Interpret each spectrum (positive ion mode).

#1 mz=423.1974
- 72.081 (19) (C4H10N+)
- 84.081 (38) (C5H10N+)
- 86.097 (46) (C5H12N+)
- 112.051 (54)
- 129.103 (23) (C6H13N2O+)
- 152.057 (18)
- 164.107 (35) (C10H14NO+)
- 339.155 (100) (C16H23N2O6+)
- 340.158 (17)
- 387.176 (26) (C17H27N2O8+)
Annotation: Ion C17H31N2O10+, likely [M+H]+ of C17H30N2O10; structure open. Likely class: Carboxylic acids and derivatives. RT = 0.4 min.
Possible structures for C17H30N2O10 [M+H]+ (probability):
- N-Fructosyl isoleucylglutamate, CCC(C)C(NCC1(O)OCC(O)C(O)C1O)C(=O)NC(CCC(=O)O)C(=O)O 0.14
- CC(C)CC(NCC(=O)C(O)C(O)C(O)CO)C(=O)NC(CCC(=O)O)C(=O)O (in silico) 0.10
- not listed 0.76

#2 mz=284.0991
- 70.065 (33) (C4H8N+)
- 84.081 (41) (C5H10N+)
- 85.028 (14) (C4H5O2+)
- 110.071 (68) (C5H8N3+)
- 116.071 (16) (C5H10NO2+)
- 124.040 (22) (C6H6NO2+)
- 139.051 (21) (C6H7N2O2+)
- 152.057 (100) (C5H6N5O+)
- 153.041 (61) (C5H5N4O2+)
- 156.077 (16) (C6H10N3O2+)
Annotation: Ion C10H14N5O5+, likely [M+H]+ of C10H13N5O5; structure open. RT = 0.4 min.
Possible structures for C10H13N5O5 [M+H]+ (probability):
- Guanosine, Nc1nc2c(ncn2C2OC(CO)C(O)C2O)c(=O)[nH]1 0.08
- O=c1[nH]c(NC2OCC(O)C(O)C2O)nc2nc[nH]c12 0.04
- not listed 0.88

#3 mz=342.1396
- 69.034 (23) (C4H5O+)
- 85.029 (100) (C4H5O2+)
- 97.028 (46) (C5H5O2+)
- 99.044 (15) (C5H7O2+)
- 127.039 (92) (C6H7O3+)
- 144.066 (15)
- 145.050 (60) (C6H9O4+)
- 162.076 (27) (C6H12NO4+)
- 180.087 (13) (C6H14NO5+)
- 289.092 (13) (C12H17O8+)
Annotation: Ion formula C12H24NO10+; adduct and structure open. RT = 0.3 min

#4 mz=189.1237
- 72.081 (78) (C4H10N+)
- 84.044 (7) (C4H6NO+)
- 86.096 (12) (C5H12N+)
- 98.096 (6) (C6H12N+)
- 118.086 (100) (C5H12NO2+)
- 119.090 (5)
- 130.050 (18)
- 143.118 (29) (C7H15N2O+)
- 144.102 (47) (C7H14NO2+)
- 189.124 (10) (precursor)
Annotation: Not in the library, but it fragments like Gly-Val (CC(C)C(NC(=O)CN)C(=O)O) offset by +14.0157 = +CH2. Likely C8H16N2O3, observed as [M+H]+. The formula is firmer than the structure. RT = 0.4 min

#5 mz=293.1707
- 70.065 (59) (C4H8N+)
- 86.097 (19) (C5H12N+)
- 112.076 (55) (C6H10NO+)
- 114.092 (46) (C6H12NO+)
- 209.129 (100) (C11H17N2O2+)
- 230.139 (29) (C11H20NO4+)
- 258.134 (25) (C12H20NO5+)
- 275.160 (24) (C12H23N2O5+)
- 276.144 (45) (C12H22NO6+)
- 293.171 (19) (precursor)
Annotation: Ion C12H25N2O6+, likely [M+H]+ of C12H24N2O6; structure open. RT = 0.3 min

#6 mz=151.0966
- 57.034 (100) (C3H5O+)
- 58.037 (4)
- 59.050 (15) (C3H7O+)
- 61.029 (4)
- 69.034 (7) (C4H5O+)
- 73.029 (4)
- 75.044 (61) (C3H7O2+)
- 87.044 (11) (C4H7O2+)
- 89.060 (7) (C4H9O2+)
- 133.032 (10)
Annotation: Ion formula C6H15O4+; adduct and structure open. RT = 0.4 min

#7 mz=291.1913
- 81.034 (5) (C5H5O+)
- 84.081 (11) (C5H10N+)
- 86.096 (24) (C5H12N+)
- 132.102 (8) (C6H14NO2+)
- 142.123 (12) (C8H16NO+)
- 159.149 (7) (C8H19N2O+)
- 164.107 (28) (C10H14NO+)
- 237.160 (100) (C13H21N2O2+)
- 238.163 (15)
- 291.192 (11) (precursor)
Annotation: Best ion formula, uncertain: C13H27N2O5+. RT = 0.4 min.
Possible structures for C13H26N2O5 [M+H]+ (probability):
- CCC(=O)NCCCCCNCC(=O)C(O)C(O)CO (in silico) 0.13
- not listed 0.87

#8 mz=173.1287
- 72.081 (20) (C4H10N+)
- 86.097 (78) (C5H12N+)
- 97.065 (11)
- 111.081 (11)
- 114.092 (100) (C6H12NO+ (*CCCCNC(C)=O))
- 115.076 (10)
- 131.118 (54) (C6H15N2O+)
- 139.076 (12)
- 156.138 (30)
- 173.129 (11) (precursor)
Annotation: Putatively N-(4-acetamidobutyl)acetamide (C8H16N2O2, [M+H]+): CC(=O)NCCCCNC(C)=O No standard was run, so an isomer is possible. RT = 0.5 min

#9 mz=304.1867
- 70.065 (10) (C4H8N+)
- 72.081 (10) (C4H10N+)
- 84.081 (13) (C5H10N+)
- 86.097 (100) (C5H12N+)
- 127.039 (10) (C6H7O3+)
- 157.134 (63) (C8H17N2O+)
- 185.129 (20) (C9H17N2O2+)
- 187.145 (23) (C9H19N2O2+)
- 201.124 (29) (C9H17N2O3+)
- 215.139 (13) (C10H19N2O3+)
Annotation: Ion C13H26N3O5+, likely [M+H]+ of C13H25N3O5; structure open. Likely class: Polypeptides. RT = 0.6 min.
Possible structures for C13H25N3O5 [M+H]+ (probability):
- Ile-Ala-Thr, CCC(C)C(N)C(=O)NC(C)C(=O)NC(C(=O)O)C(C)O 0.23
- Leu-Ala-Thr, CC(C)CC(N)C(=O)NC(C)C(=O)NC(C(=O)O)C(C)O 0.06
- not listed 0.71

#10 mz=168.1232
- 57.034 (77) (C3H5O+)
- 59.050 (9) (C3H7O+)
- 73.029 (5) (C3H5O2+)
- 75.044 (100) (C3H7O2+)
- 89.060 (25) (C4H9O2+)
- 91.039 (10) (C3H7O3+)
- 115.076 (6) (C6H11O2+)
- 128.071 (4)
- 133.086 (32) (C6H13O3+)
- 151.097 (27) (C6H15O4+)
Annotation: Ion C6H18NO4+, likely [M+NH4]+ of C6H14O4; structure open. RT = 0.4 min

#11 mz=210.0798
- 57.070 (20) (C4H9+)
- 85.065 (14) (C5H9O+)
- 87.044 (10) (C4H7O2+)
- 105.034 (16) (C7H5O+)
- 126.022 (100) (C2H8NO3S+)
- 149.060 (32)
- 167.070 (8)
- 187.917 (6)
- 193.098 (5)
- 193.931 (11)
Annotation: Ion C7H16NO4S+, likely [M+H]+ of C7H15NO4S; structure open. Likely class: Fatty Acyls. RT = 0.7 min

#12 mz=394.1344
- 86.097 (26) (C5H12N+)
- 150.055 (29) (C8H8NO2+)
- 151.039 (43) (C8H7O3+)
- 178.050 (35) (C9H8NO3+)
- 179.034 (100) (C9H7O4+)
- 196.061 (33) (C9H10NO4+)
- 238.071 (27)
- 311.160 (36)
- 339.155 (33)
- 358.113 (25) (C15H20NO9+)
Annotation: Ion C15H24NO11+, likely [M+H]+ of C15H23NO11; structure open. RT = 0.4 min.
Possible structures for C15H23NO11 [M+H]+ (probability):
- CC(=O)NC1C(O)CC(O)(C(=O)O)OC1C(OC(C)=O)C(O)COC(C)=O 0.13
- CC(=O)NC(C(O)CC(=O)C(=O)O)C(O)C(OC(C)=O)C(O)COC(C)=O 0.05
- not listed 0.82

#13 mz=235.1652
- 81.034 (10) (C5H5O+)
- 84.081 (100) (C5H10N+)
- 86.096 (89) (C5H12N+)
- 103.123 (14) (C5H15N2+)
- 164.107 (30) (C10H14NO+)
- 182.118 (27) (C10H16NO2+)
- 199.145 (26) (C10H19N2O2+)
- 200.129 (14) (C10H18NO3+)
- 217.155 (16) (C10H21N2O3+)
- 235.165 (34) (precursor)
Annotation: Ion formula C10H23N2O4+; adduct and structure open. Likely class: Organooxygen compounds. RT = 0.2 min

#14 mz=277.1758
- 70.065 (10) (C4H8N+)
- 84.081 (11) (C5H10N+)
- 86.096 (17) (C5H12N+)
- 128.107 (31) (C7H14NO+)
- 150.091 (12) (C9H12NO+)
- 164.107 (15) (C10H14NO+)
- 223.144 (100) (C12H19N2O2+)
- 224.148 (15)
- 230.139 (9) (C11H20NO4+)
- 277.176 (15) (precursor)
Annotation: Ion C12H25N2O5+, likely [M+H]+ of C12H24N2O5; structure open. RT = 0.3 min.
Possible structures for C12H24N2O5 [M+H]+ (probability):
- CC(=O)NCCCCCNCC(=O)C(O)C(O)CO (in silico) 0.12
- not listed 0.88

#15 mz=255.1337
- 84.081 (89) (C5H10N+)
- 87.044 (27) (C4H7O2+)
- 89.060 (27) (C4H9O2+)
- 127.039 (54) (C6H7O3+)
- 130.087 (35) (C6H12NO2+)
- 167.086 (56)
- 191.118 (83) (C11H15N2O+)
- 195.113 (45) (C10H15N2O2+)
- 227.139 (88) (C11H19N2O3+)
- 255.133 (100) (precursor)
Annotation: Ion formula C12H19N2O4+; adduct and structure open. Likely class: Carboxylic acids and derivatives. RT = 0.7 min

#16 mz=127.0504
- 56.050 (3) (C3H6N+)
- 69.034 (3)
- 81.070 (4)
- 82.065 (4)
- 84.044 (8) (C4H6NO+)
- 86.060 (3)
- 100.076 (3)
- 109.040 (7) (C5H5N2O+)
- 110.024 (27) (C5H4NO2+)
- 127.050 (100) (precursor)
Annotation: C5H6N2O2, [M+H]+: Thymine or an isomer (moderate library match). c1(C)cnc(O)nc1O. Belongs to Organoheterocyclic compounds / Diazines. RT = 0.5 min

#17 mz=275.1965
- 84.081 (47) (C5H10N+)
- 86.097 (23) (C5H12N+)
- 100.076 (15) (C5H10NO+)
- 130.087 (31) (C6H12NO2+)
- 142.123 (13) (C8H16NO+)
- 173.129 (40) (C8H17N2O2+)
- 187.145 (14) (C9H19N2O2+)
- 205.155 (17) (C9H21N2O3+)
- 257.186 (22) (C13H25N2O3+)
- 275.197 (100) (precursor)
Annotation: Ion C13H27N2O4+, likely [M+H]+ of C13H26N2O4; structure open. Likely class: Carboxylic acids and derivatives. RT = 0.5 min.
Possible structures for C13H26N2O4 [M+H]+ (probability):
- CCCC(=O)NC(CCCCNCC(C)O)C(=O)O (in silico) 0.13
- not listed 0.87

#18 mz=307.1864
- 70.065 (34) (C4H8N+)
- 84.081 (33) (C5H10N+)
- 126.092 (47) (C7H12NO+)
- 128.107 (23) (C7H14NO+)
- 223.144 (100) (C12H19N2O2+)
- 224.148 (14)
- 253.155 (13) (C13H21N2O3+)
- 271.165 (11) (C13H23N2O4+)
- 289.176 (21) (C13H25N2O5+)
- 307.186 (18) (precursor)
Annotation: Ion C13H27N2O6+, likely [M+H]+ of C13H26N2O6; structure open. RT = 0.3 min.
Possible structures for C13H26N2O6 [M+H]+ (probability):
- CC(=O)NCCCCCNCC(=O)C(O)C(O)C(O)CO (in silico) 0.18
- CC(=O)NCCCCCNCC1(O)OC(CO)C(O)C1O (in silico) 0.03
- not listed 0.79

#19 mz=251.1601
- 70.065 (7) (C4H8N+)
- 72.081 (100) (C4H10N+)
- 84.081 (11) (C5H10N+)
- 131.001 (5)
- 198.113 (32) (C10H16NO3+)
- 215.139 (22) (C10H19N2O3+)
- 216.123 (35) (C10H18NO4+)
- 233.149 (16) (C10H21N2O4+)
- 234.134 (8) (C10H20NO5+)
- 251.160 (58) (precursor)
Annotation: Ion C10H23N2O5+, likely [M+H]+ of C10H22N2O5; structure open. Likely class: Organooxygen compounds. RT = 0.2 min.
Possible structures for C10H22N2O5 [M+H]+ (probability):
- NCCCCNCC(=O)C(O)C(O)C(O)CO (in silico) 0.05
- NCCCCNC1C(O)OC(CO)C(O)C1O (in silico) 0.04
- NCCCCNCC1(O)OC(CO)C(O)C1O (in silico) 0.04
- NCCCCNC(C=O)C(O)C(O)C(O)CO (in silico) 0.03
- not listed 0.84

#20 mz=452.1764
- 69.034 (21) (C4H5O+)
- 73.029 (27) (C3H5O2+)
- 85.029 (52) (C4H5O2+)
- 97.028 (45) (C5H5O2+)
- 109.029 (44) (C6H5O2+)
- 115.039 (39) (C5H7O3+)
- 127.039 (18) (C6H7O3+)
- 133.050 (33) (C5H9O4+)
- 141.055 (100) (C7H9O3+)
- 145.050 (19) (C6H9O4+)
Annotation: Ion C18H30NO12+, likely [M+NH4]+ of C18H26O12; structure open. RT = 0.5 min

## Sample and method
Organism: Homo sapiens
Mass spectrometer: Q Exactive
Study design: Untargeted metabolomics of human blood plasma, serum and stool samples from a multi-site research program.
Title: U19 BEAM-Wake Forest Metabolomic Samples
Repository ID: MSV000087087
